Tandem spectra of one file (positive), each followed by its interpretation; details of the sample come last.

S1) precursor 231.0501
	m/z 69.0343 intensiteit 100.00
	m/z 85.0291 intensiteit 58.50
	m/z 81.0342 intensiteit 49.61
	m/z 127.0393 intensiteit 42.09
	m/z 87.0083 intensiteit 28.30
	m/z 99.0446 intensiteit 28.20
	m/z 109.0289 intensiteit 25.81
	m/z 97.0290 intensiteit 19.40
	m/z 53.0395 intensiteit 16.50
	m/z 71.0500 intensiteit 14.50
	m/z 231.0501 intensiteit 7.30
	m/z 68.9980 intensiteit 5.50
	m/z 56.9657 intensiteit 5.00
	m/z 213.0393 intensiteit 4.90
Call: Ion formula C9H11O7+; adduct and structure open. Confidence 0.99. CE 27.5.
Candidates, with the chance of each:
  O=C(O)CC(=O)OCC1OC(O)C(O)C(O)C1O as [M+H-2H2O]+ 0.44
  O=C1CC(=O)OC2C(O)C(O)OC(CO1)C2O as [M+H-H2O]+ 0.05
  other 0.51
Peak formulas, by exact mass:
  231.0501 C9H11O7+ precursor
  213.0393 C9H9O6+ (H2O lost)
  127.0393 C6H7O3+
  109.0289 C6H5O2+
  99.0446 C5H7O2+
  97.0290 C5H5O2+
  87.0083 C3H3O3+
  85.0291 C4H5O2+
  81.0342 C5H5O+
  71.0500 C4H7O+
  69.0343 C4H5O+
  68.9980 C3HO2+
  53.0395 C4H5+

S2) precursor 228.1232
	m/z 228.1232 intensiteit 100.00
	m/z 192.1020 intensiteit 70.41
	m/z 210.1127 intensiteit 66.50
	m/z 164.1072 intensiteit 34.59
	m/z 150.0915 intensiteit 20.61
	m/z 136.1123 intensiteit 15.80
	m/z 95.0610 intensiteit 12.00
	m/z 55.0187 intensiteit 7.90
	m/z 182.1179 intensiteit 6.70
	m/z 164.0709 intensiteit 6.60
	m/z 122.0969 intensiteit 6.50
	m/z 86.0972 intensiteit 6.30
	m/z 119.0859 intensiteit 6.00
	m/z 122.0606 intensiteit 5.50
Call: C11H18NO4+; most likely C11H17NO4 as [M+H]+. No structure assigned. Confidence 0.84. CE 27.5.
Peak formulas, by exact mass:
  228.1232 C11H18NO4+ precursor
  210.1127 C11H16NO3+ (H2O lost)
  192.1020 C11H14NO2+ (2 H2O lost)
  182.1179 C10H16NO2+ (CH2O2 lost)
  164.1072 C10H14NO+ (CH2O2 + H2O lost)
  164.0709 C9H10NO2+ (C2H8O2 lost)
  150.0915 C9H12NO+ (C2H6O3 lost)
  136.1123 C9H14N+ (C2H4O4 lost)
  122.0969 C8H12N+
  122.0606 C7H8NO+
  119.0859 C9H11+
  86.0972 C5H12N+
  55.0187 C3H3O+

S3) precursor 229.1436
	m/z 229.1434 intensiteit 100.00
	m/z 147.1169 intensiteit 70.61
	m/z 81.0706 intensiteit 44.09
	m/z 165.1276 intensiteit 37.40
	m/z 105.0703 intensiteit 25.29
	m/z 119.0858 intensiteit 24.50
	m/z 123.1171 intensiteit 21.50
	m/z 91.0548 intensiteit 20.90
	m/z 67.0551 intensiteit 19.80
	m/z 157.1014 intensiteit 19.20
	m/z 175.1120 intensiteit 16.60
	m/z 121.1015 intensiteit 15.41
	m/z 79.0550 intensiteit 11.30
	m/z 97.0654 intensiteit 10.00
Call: FA 12:2;O2, C12H20O4, [M+H]+ (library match). CE 27.5.
Peak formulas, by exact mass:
  229.1434 C12H21O4+ precursor
  175.1120 C12H15O+ (3 H2O lost)
  165.1276 C11H17O+ (CH2O2 + H2O lost)
  157.1014 C12H13+ (H8O4 lost)
  147.1169 C11H15+ (CH6O4 lost)
  123.1171 C9H15+
  121.1015 C9H13+
  119.0858 C9H11+
  105.0703 C8H9+
  97.0654 C6H9O+
  91.0548 C7H7+
  81.0706 C6H9+
  79.0550 C6H7+
  67.0551 C5H7+

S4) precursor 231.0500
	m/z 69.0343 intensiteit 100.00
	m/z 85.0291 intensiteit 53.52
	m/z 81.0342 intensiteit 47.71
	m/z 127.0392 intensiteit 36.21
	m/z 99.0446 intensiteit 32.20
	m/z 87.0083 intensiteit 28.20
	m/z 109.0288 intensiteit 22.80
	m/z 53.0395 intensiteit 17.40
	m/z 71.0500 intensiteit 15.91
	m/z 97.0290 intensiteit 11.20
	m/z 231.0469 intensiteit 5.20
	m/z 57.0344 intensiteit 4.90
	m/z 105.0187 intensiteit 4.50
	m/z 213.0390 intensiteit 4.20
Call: Ion formula C9H11O7+; adduct and structure open. Confidence 0.99. CE 27.5.
Candidates, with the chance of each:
  O=C(O)CC(=O)OCC1OC(O)C(O)C(O)C1O as [M+H-2H2O]+ 0.44
  O=C1CC(=O)OC2C(O)C(O)OC(CO1)C2O as [M+H-H2O]+ 0.05
  other 0.51
Peak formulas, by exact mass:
  213.0390 C9H9O6+ (H2O lost)
  127.0392 C6H7O3+
  109.0288 C6H5O2+
  105.0187 C3H5O4+
  99.0446 C5H7O2+
  97.0290 C5H5O2+
  87.0083 C3H3O3+
  85.0291 C4H5O2+
  81.0342 C5H5O+
  71.0500 C4H7O+
  69.0343 C4H5O+
  57.0344 C3H5O+
  53.0395 C4H5+

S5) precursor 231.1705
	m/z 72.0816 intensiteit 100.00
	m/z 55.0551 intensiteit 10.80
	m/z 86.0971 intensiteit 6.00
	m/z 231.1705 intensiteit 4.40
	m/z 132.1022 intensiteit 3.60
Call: C11H23N2O3+; most likely C11H22N2O3 as [M+H]+. No structure assigned. Class: Carboxylic acids and derivatives. Confidence 1.00. CE 27.5.
Candidates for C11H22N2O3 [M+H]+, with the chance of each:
  Valylleucine, CC(C)CC(NC(=O)C(N)C(C)C)C(=O)O 0.08
  ValylIsoleucine, CCC(C)C(NC(=O)C(N)C(C)C)C(=O)O 0.05
  other 0.87
Peak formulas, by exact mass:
  231.1705 C11H23N2O3+ precursor
  86.0971 C5H12N+
  72.0816 C4H10N+
  55.0551 C4H7+

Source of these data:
Source given for the study: Solanum nigrum
MS platform: Q Exactive
Dataset: Reference metabolome of Solanum nigrum, several tissues, redundant spectra removed
